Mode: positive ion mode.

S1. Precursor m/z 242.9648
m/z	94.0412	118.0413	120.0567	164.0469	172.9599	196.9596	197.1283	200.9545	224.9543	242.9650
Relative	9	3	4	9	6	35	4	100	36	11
Level 3: related to the [M+H]+ ion of a known compound, O=C1CCc2ccc(O)cc2O1, with +Br -H (+77.9105 Da). Ion C9H8BrO3+, neutral C9H7BrO3. Probably a brominated form; the site is not known. The formula is firmer than the structure. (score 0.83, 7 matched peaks). Eluted at 7.7 min.
Annotated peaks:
- 242.9650: C9H8BrO3+ (precursor)
- 224.9543: C9H6BrO2+ (H2O lost)
- 200.9545: C7H6BrO2+ (C2H2O lost)
- 196.9596: C8H6BrO+ (CH2O2 lost)
- 172.9599: C6H6BrO+ (C3H2O2 lost)

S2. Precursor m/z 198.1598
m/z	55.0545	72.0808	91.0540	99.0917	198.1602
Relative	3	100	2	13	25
Ion C10H20N3O+, likely [M+H]+ of C10H19N3O; structure open. Confidence 0.90. Eluted at 7.8 min.
Annotated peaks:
- 198.1602: C10H20N3O+ (precursor)
- 99.0917: C5H11N2+ (C5H9NO lost)
- 72.0808: C4H10N+

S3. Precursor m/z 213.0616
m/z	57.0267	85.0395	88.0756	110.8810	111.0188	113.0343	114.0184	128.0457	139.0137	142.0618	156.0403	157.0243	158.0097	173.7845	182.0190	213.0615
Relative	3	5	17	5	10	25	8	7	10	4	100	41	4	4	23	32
Ion C7H9N4O4+, likely [M+H]+ of C7H8N4O4; structure open. Confidence 0.98. Eluted at 7.8 min.
Annotated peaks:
- 213.0615: C7H9N4O4+ (precursor)
- 182.0190: C6H4N3O4+ (CH5N lost)
- 157.0243: C5H5N2O4+ (C2H4N2 lost)
- 156.0403: C5H6N3O3+ (C2H3NO lost)
- 142.0618: C5H8N3O2+ (C2HNO2 lost)
- 139.0137: C5H3N2O3+ (C2H6N2O lost)
- 128.0457: C4H6N3O2+ (C3H3NO2 lost)
- 114.0184: C4H4NO3+ (C3H5N3O lost)
- 113.0343: C4H5N2O2+
- 111.0188: C4H3N2O2+
- 85.0395: C3H5N2O+

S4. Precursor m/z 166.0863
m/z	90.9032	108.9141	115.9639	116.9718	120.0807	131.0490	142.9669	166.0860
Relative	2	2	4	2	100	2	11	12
Phenylalanine, NC(Cc1ccccc1)C(=O)O; C9H11NO2, [M+H]+. No standard was run. Confidence 0.91. Eluted at 7.9 min.
Chance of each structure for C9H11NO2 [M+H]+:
- Phenylalanine, NC(Cc1ccccc1)C(=O)O: 91%
- something else: 9%
Annotated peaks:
- 166.0860: C9H12NO2+ (precursor)
- 120.0807: C8H10N+ phenylalanine immonium

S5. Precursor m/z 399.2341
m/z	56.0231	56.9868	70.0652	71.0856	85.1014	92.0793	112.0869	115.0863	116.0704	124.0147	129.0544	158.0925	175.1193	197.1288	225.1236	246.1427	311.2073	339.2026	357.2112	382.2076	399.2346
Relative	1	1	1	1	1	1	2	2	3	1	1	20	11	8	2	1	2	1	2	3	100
Ion C17H31N6O5+, likely [M+H]+ of C17H30N6O5; structure open. Class: Polypeptides. Confidence 0.97. Eluted at 7.9 min.
Chance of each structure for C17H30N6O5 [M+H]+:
- CC(C)CC(NC(=O)C1CCC(=O)N1)C(=O)NC(CCCN=C(N)N)C(=O)O: 45%
- Pyroglutamylisoleucylarginine, CCC(C)C(NC(=O)C1CCC(=O)N1)C(=O)NC(CCCN=C(N)N)C(=O)O: 12%
- something else: 43%
Annotated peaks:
- 399.2346: C17H31N6O5+ (precursor)
- 382.2076: C17H28N5O5+ (NH3 lost)
- 339.2026: C16H27N4O4+ (CH4N2O lost)
- 311.2073: C15H27N4O3+ (C2H4N2O2 lost)
- 225.1236: C11H17N2O3+
- 197.1288: C10H17N2O2+
- 175.1193: C6H15N4O2+
- 158.0925: C6H12N3O2+
- 129.0544: C6H9O3+
- 124.0147: C4H2N3O2+
- 116.0704: C5H10NO2+
- 115.0863: C5H11N2O+
- 112.0869: C5H10N3+
- 85.1014: C6H13+
- 71.0856: C5H11+
- 70.0652: C4H8N+

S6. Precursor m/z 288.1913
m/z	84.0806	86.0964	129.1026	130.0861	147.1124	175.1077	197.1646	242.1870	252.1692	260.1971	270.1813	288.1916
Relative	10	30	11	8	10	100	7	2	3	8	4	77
Ion C13H26N3O4+, likely [M+H]+ of C13H25N3O4; structure open. Confidence 0.93. Eluted at 7.9 min.
Chance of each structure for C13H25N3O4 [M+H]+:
- CC(C)CC(NC(=O)C(CCCCN)NC=O)C(=O)O (in silico): 8%
- [(2S)-2-formamidohexanoyl] (2S)-2,6-diaminohexanoate, CCCCC(NC=O)C(=O)OC(=O)C(N)CCCCN: 4%
- CCC(C)C(NC(=O)C(CCCCN)NC=O)C(=O)O (in silico): 4%
- something else: 84%
Annotated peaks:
- 288.1916: C13H26N3O4+ (precursor)
- 270.1813: C13H24N3O3+ (H2O lost)
- 260.1971: C12H26N3O3+ (CO lost)
- 197.1646: C11H21N2O+ (C2H5NO3 lost)
- 175.1077: C7H15N2O3+
- 147.1124: C6H15N2O2+
- 130.0861: C6H12NO2+
- 129.1026: C6H13N2O+
- 86.0964: C5H12N+
- 84.0806: C5H10N+

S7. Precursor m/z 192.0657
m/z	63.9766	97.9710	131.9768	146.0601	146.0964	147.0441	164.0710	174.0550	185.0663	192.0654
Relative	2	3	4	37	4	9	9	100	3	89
Ion formula C10H10NO3+; adduct and structure open. Confidence 1.00. Eluted at 7.9 min.
Annotated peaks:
- 192.0654: C10H10NO3+ (precursor)
- 174.0550: C10H8NO2+ (H2O lost)
- 164.0710: C9H10NO2+ (CO lost)
- 147.0441: C9H7O2+ (CH3NO lost)
- 146.0601: C9H8NO+ (CH2O2 lost)

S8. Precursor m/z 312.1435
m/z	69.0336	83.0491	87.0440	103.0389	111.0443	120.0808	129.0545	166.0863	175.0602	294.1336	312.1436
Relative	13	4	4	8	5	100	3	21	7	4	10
Ion C15H22NO6+, likely [M+H]+ of C15H21NO6; structure open. Class: Carboxylic acids and derivatives. Confidence 0.77. Eluted at 7.9 min.
Chance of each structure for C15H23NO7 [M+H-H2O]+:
- NC(Cc1ccccc1)C(=O)OCC(O)C(O)C(O)C(O)CO: 19%
- something else: 81%
Annotated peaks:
- 312.1436: C15H22NO6+ (precursor)
- 294.1336: C15H20NO5+ (H2O lost)
- 175.0602: C7H11O5+
- 166.0863: C9H12NO2+
- 120.0808: C8H10N+
- 111.0443: C6H7O2+
- 103.0389: C4H7O3+
- 87.0440: C4H7O2+
- 69.0336: C4H5O+

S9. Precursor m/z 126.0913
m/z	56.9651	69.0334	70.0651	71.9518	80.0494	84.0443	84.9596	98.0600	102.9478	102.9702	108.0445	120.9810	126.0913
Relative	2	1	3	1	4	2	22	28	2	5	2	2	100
Ion formula C7H12NO+; adduct and structure open. Possibly formed in the source. Confidence 0.94. Eluted at 7.9 min.
Annotated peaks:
- 126.0913: C7H12NO+ (precursor)
- 98.0600: C5H8NO+ (C2H4 lost)
- 84.0443: C4H6NO+ (C3H6 lost)
- 80.0494: C5H6N+ (C2H6O lost)
- 70.0651: C4H8N+ (C3H4O lost)

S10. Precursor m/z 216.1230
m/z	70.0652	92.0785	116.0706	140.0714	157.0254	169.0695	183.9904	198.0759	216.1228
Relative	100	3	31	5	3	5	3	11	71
Ion C10H18NO4+, likely [M+H]+ of C10H17NO4; structure open. Class: Carboxylic acids and derivatives. Confidence 0.91. Eluted at 8.0 min.
Chance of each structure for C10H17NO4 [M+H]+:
- N-Boc-D-proline, CC(C)(C)OC(=O)N1CCCC1C(=O)O: 44%
- something else: 56%
Annotated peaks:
- 216.1228: C10H18NO4+ (precursor)
- 140.0714: C7H10NO2+ (C3H8O2 lost)
- 116.0706: C5H10NO2+
- 70.0652: C4H8N+

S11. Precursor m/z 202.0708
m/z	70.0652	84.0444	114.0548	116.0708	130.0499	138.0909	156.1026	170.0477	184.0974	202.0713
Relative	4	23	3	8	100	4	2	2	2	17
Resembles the [M+H]+ spectrum of N-acetyl-dl-glutamic acid (CC(O)=NC(CCC(=O)O)C(=O)O, m/z 190.0710); the precursor differs by +C. That gives C8H11NO5 ([M+H]+). The formula is firmer than the structure. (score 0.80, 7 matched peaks). Eluted at 8.0 min.
Annotated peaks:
- 202.0713: C8H12NO5+ (precursor)
- 130.0499: C5H8NO3+ (C3H4O2 lost)
- 114.0548: C5H8NO2+ (C3H4O3 lost)
- 84.0444: C4H6NO+
- 70.0652: C4H8N+

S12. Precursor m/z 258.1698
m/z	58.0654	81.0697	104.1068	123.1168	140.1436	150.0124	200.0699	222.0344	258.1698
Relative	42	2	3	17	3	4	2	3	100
Ion C13H24NO4+, likely [M+H]+ of C13H23NO4; structure open. Confidence 0.98. Eluted at 8.0 min.
Chance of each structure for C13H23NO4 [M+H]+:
- 4-oxo-4-(2,2,6,6-tetramethylpiperidin-4-yl)oxybutanoic acid, CC1(C)CC(OC(=O)CCC(=O)O)CC(C)(C)N1: 39%
- COC(=O)CC(=O)OC1CC(C)(C)NC(C)(C)C1: 7%
- something else: 54%
Annotated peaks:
- 258.1698: C13H24NO4+ (precursor)
- 140.1436: C9H18N+
- 123.1168: C9H15+
- 104.1068: C5H14NO+
- 81.0697: C6H9+
- 58.0654: C3H8N+

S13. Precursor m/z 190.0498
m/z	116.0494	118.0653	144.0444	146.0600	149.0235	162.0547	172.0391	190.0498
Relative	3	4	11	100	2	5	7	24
Ion formula C10H8NO3+; adduct and structure open. Confidence 1.00. Eluted at 8.0 min.
Annotated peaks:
- 190.0498: C10H8NO3+ (precursor)
- 172.0391: C10H6NO2+ (H2O lost)
- 162.0547: C9H8NO2+ (CO lost)
- 146.0600: C9H8NO+ (CO2 lost)
- 144.0444: C9H6NO+ (CH2O2 lost)
- 118.0653: C8H8N+ (C2O3 lost)

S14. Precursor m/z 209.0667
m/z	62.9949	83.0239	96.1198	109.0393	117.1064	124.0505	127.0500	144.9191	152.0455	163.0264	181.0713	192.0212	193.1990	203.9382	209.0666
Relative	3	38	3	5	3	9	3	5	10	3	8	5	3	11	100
Ion formula C8H9N4O3+; adduct and structure open. Confidence 0.98. Eluted at 8.1 min.
Annotated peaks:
- 209.0666: C8H9N4O3+ (precursor)
- 181.0713: C7H9N4O2+ (CO lost)
- 152.0455: C6H6N3O2+ (C2H3NO lost)
- 127.0500: C5H7N2O2+ (C3H2N2O lost)
- 124.0505: C5H6N3O+ (C3H3NO2 lost)
- 109.0393: C5H5N2O+
- 83.0239: C3H3N2O+

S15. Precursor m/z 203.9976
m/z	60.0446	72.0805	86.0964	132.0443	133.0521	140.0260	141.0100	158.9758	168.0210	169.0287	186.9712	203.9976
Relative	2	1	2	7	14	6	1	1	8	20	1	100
Ion formula C8H8Cl2NO+; adduct and structure open. Confidence 1.00. Eluted at 8.1 min.
Annotated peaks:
- 203.9976: C8H8Cl2NO+ (precursor)
- 186.9712: C8H5Cl2O+ (NH3 lost)
- 169.0287: C8H8ClNO+•
- 168.0210: C8H7ClNO+ (HCl lost)
- 158.9758: C7H5Cl2+ (CH3NO lost)
- 140.0260: C7H7ClN+ (CHClO lost)
- 60.0446: C2H6NO+

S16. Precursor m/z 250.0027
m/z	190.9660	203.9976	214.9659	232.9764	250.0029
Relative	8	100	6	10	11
Ion C9H10Cl2NO3+, likely [M+H]+ of C9H9Cl2NO3; structure open. Confidence 1.00. Eluted at 8.1 min.
Chance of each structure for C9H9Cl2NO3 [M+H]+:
- NC(Cc1cc(Cl)c(O)c(Cl)c1)C(=O)O: 60%
- 2-amino-3-(2,6-dichloro-4-hydroxyphenyl)propanoic acid, NC(Cc1c(Cl)cc(O)cc1Cl)C(=O)O: 5%
- something else: 35%
Annotated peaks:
- 250.0029: C9H10Cl2NO3+ (precursor)
- 232.9764: C9H7Cl2O3+ (NH3 lost)
- 214.9659: C9H5Cl2O2+ (H2O + NH3 lost)
- 203.9976: C8H8Cl2NO+ (CH2O2 lost)
- 190.9660: C7H5Cl2O2+ (C2H5NO lost)

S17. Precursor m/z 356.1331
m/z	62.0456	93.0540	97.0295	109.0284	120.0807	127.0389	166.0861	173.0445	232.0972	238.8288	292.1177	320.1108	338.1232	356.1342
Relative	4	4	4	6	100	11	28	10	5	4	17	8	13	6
Best ion formula, uncertain: C16H22NO8+. Confidence 0.75. Eluted at 8.1 min.
Annotated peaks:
- 356.1342: C16H22NO8+ (precursor)
- 338.1232: C16H20NO7+ (H2O lost)
- 292.1177: C15H18NO5+ (CH2O2 + H2O lost)
- 232.0972: C13H14NO3+
- 173.0445: C7H9O5+
- 166.0861: C9H12NO2+
- 127.0389: C6H7O3+
- 120.0807: C8H10N+
- 109.0284: C6H5O2+

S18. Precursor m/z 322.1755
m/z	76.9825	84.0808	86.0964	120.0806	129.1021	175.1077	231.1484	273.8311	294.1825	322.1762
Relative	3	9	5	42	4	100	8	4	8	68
Ion C16H24N3O4+, likely [M+H]+ of C16H23N3O4; structure open. Class: Carboxylic acids and derivatives. Confidence 0.97. Eluted at 8.3 min.
Chance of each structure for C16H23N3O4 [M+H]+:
- NC(Cc1ccccc1)C(=O)NCCCCC(NC=O)C(=O)O (in silico): 18%
- NC(Cc1ccccc1)C(=O)NC(CCCCNC=O)C(=O)O (in silico): 3%
- something else: 79%
Annotated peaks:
- 322.1762: C16H24N3O4+ (precursor)
- 231.1484: C14H19N2O+ (C2H5NO3 lost)
- 175.1077: C7H15N2O3+
- 129.1021: C6H13N2O+
- 120.0806: C8H10N+
- 86.0964: C5H12N+
- 84.0808: C5H10N+

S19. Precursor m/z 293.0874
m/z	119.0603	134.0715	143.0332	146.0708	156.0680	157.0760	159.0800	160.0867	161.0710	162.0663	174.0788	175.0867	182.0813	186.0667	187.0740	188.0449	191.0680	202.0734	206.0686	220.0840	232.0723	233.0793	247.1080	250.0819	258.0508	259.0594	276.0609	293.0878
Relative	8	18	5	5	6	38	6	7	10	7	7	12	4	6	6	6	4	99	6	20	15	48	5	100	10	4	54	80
Ion C12H13N4O5+, likely [M+H]+ of C12H12N4O5; structure open. Confidence 0.71. Eluted at 8.3 min.
Annotated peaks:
- 293.0878: C12H13N4O5+ (precursor)
- 276.0609: C12H10N3O5+ (NH3 lost)
- 258.0508: C12H8N3O4+ (H2O + NH3 lost)
- 250.0819: C11H12N3O4+ (HNCO lost)
- 233.0793: C11H11N3O3+•
- 232.0723: C11H10N3O3+ (CH3NO2 lost)
- 220.0840: C11H12N2O3+•
- 202.0734: C11H10N2O2+•
- 188.0449: C9H6N3O2+
- 186.0667: C10H8N3O+
- 182.0813: C9H12NO3+
- 175.0867: C10H11N2O+
- 162.0663: C8H8N3O+
- 161.0710: C9H9N2O+
- 160.0867: C9H10N3+
- 157.0760: C10H9N2+
- 146.0708: C8H8N3+
- 143.0332: C6H7O4+
- 134.0715: C7H8N3+
- 119.0603: C7H7N2+

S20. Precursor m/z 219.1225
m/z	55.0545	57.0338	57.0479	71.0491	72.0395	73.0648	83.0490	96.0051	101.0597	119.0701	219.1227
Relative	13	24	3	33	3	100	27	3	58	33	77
Ion formula C10H19O5+; adduct and structure open. Confidence 0.98. Eluted at 8.3 min.
Annotated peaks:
- 219.1227: C10H19O5+ (precursor)
- 119.0701: C5H11O3+
- 101.0597: C5H9O2+
- 83.0490: C5H7O+
- 73.0648: C4H9O+
- 71.0491: C4H7O+
- 57.0338: C3H5O+
- 55.0545: C4H7+

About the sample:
Organism or sample type: Homo sapiens
Sample: method: LC-MS/MS positive, data-dependent MS2 setting IE1; material: serum
Study: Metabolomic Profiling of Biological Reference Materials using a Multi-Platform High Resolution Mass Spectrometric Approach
